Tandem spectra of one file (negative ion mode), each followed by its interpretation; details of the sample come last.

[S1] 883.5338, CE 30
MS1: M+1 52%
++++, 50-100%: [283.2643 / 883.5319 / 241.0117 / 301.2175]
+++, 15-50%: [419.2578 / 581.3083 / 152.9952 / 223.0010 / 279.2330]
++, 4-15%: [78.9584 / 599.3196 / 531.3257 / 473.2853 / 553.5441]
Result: Level 3: PI 18:0_20:5 | C47H81O13P | [M-H]-. Retention 619 s.
Peak assignments: 883.5319 precursor; 599.3196 C27H52O12P-; 581.3083 C27H50O11P-; 531.3257 C31H48O5P-; 301.2175 C20H29O2-; 283.2643 C18H35O2-; 279.2330 C18H31O2-; 241.0117 C6H10O8P-; 223.0010 C6H8O7P-; 152.9952 C3H6O5P-; 78.9584 O3P-

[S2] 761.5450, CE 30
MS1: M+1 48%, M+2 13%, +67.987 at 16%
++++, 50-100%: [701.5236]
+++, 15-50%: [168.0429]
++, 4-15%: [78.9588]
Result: C40H78N2O9P-; most likely C39H77N2O7P as [M+HCOO]-. No structure assigned. Likely class: Sphingolipids. Retention 619 s.
Peak assignments: 701.5236 C38H74N2O7P- (loss of C2H4O2); 168.0429 C4H11NO4P-; 78.9588 O3P-

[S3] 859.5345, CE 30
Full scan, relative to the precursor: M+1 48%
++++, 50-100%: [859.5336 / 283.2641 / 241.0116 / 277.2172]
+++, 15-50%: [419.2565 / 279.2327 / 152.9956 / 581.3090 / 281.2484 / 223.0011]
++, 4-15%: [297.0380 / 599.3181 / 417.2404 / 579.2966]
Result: Fragments are those of a phosphatidylinositol. Mass fits PI 36:3, C45H81O13P, as [M-H]-. Sum composition; the individual chains are not resolved. Retention 620 s.
Peak assignments: 859.5336 precursor; 599.3181 C27H52O12P-; 581.3090 C27H50O11P-; 579.2966 C27H48O11P-; 417.2404 C21H38O6P-; 297.0380 C9H14O9P-; 283.2641 C18H35O2-; 281.2484 C18H33O2-; 279.2327 C18H31O2-; 277.2172 C18H29O2-; 241.0116 C6H10O8P-; 223.0011 C6H8O7P-; 152.9956 C3H6O5P-

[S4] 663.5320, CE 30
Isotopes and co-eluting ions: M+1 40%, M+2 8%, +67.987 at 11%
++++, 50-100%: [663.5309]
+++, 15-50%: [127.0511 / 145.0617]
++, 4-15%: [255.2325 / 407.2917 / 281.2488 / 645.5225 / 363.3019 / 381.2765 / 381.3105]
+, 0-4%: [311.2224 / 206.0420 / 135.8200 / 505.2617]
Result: C39H71N2O6-; most likely C39H72N2O6 as [M-H]-. No structure assigned. Likely class: Carboxylic acids and derivatives. Retention 619 s.
Structure candidates for C39H72N2O6 [M-H]-, most likely first: CCCCCCCCCCCCCCCC(=O)N(C(=O)CCCCCCCC=CCC(O)CCCCCC)C(CCC(N)=O)C(=O)O (in silico), p=0.06; CCCCCCCCCCCCCCCC(=O)OCCCCCCCCC=CCCCCCCCC(=O)NC(CCC(N)=O)C(=O)O (in silico), p=0.06; CCCCCCCCC=CC(CCCCCCC(=O)NC(CCC(N)=O)C(=O)O)OC(=O)CCCCCCCCCCCCCCC (in silico), p=0.03; not listed, p=0.85
Peak assignments: 663.5309 precursor; 645.5225 C39H69N2O5- (loss of H2O); 407.2917 C23H39N2O4-; 381.3105 C22H41N2O3-; 381.2765 C21H37N2O4-; 363.3019 C22H39N2O2-; 311.2224 C18H31O4-; 281.2488 C18H33O2-; 255.2325 C16H31O2-; 145.0617 C5H9N2O3-; 127.0511 C5H7N2O2-

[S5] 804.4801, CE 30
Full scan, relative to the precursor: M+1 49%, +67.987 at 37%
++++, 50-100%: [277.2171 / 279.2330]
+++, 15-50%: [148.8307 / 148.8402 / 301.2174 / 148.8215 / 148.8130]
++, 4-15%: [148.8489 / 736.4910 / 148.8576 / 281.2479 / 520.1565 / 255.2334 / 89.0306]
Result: [M-H+HCOONa]- of PE 36:5, C41H72NO8P. Another ion of the same compound would help confirm this. Retention 620 s.
Peak assignments: 301.2174 C20H29O2-; 281.2479 C18H33O2-; 279.2330 C18H31O2-; 277.2171 C18H29O2-; 255.2334 C16H31O2-

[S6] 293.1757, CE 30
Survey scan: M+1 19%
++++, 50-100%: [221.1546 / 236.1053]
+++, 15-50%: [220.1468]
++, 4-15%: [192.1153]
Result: C17H25O4-; most likely C17H26O4 as [M-H]-. No structure assigned. Retention 618 s.
Structure candidates for C17H26O4 [M-H]-, most likely first: CC(C)(C)C1=CC(O)(CCC(=O)O)C=C(C(C)(C)C)C1=O, p=0.36; CCOC(=O)C1=CC(O)(C(C)(C)C)C(=O)C(C(C)(C)C)=C1, p=0.04; (3,5-ditert-butyl-4-hydroxyphenyl) 3-hydroxypropanoate, CC(C)(C)c1cc(OC(=O)CCO)cc(C(C)(C)C)c1O, p=0.04; not listed, p=0.56
Peak assignments: 236.1053 C13H16O4-•; 221.1546 C14H21O2- (loss of C3H4O2); 220.1468 C14H20O2-•

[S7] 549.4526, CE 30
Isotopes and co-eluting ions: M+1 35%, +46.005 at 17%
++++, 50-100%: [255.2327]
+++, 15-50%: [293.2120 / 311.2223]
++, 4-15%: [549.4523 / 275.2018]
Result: Composition C34H61O5-; not identified further. Retention 619 s.
Peak assignments: 549.4523 precursor; 311.2223 C18H31O4-; 293.2120 C18H29O3-; 275.2018 C18H27O2-; 255.2327 C16H31O2-

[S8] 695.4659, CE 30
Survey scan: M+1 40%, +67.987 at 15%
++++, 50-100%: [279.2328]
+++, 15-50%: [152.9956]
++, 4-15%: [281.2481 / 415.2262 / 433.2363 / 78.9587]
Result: phosphatidic acid; PA 18:2_18:2; C39H69O8P; [M-H]-. Retention 619 s.
Peak assignments: 433.2363 C21H38O7P-; 415.2262 C21H36O6P-; 281.2481 C18H33O2-; 279.2328 C18H31O2-; 152.9956 C3H6O5P-; 78.9587 O3P-

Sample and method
Sample origin: Helicoverpa armigera
Acquired on: Thermo Fusion Tribrid Orbitrap
Study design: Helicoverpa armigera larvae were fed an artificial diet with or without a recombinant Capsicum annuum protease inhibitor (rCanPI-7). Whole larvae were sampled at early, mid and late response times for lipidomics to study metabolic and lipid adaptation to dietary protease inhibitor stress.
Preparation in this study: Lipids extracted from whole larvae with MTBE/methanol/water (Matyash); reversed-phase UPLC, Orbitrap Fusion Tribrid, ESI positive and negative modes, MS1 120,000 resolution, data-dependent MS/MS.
Sample metadata: treatment: artificial diet (control); medium: artificial diet; time: early response (0.5-6 h); method: negative mode; material: whole larvae
Title: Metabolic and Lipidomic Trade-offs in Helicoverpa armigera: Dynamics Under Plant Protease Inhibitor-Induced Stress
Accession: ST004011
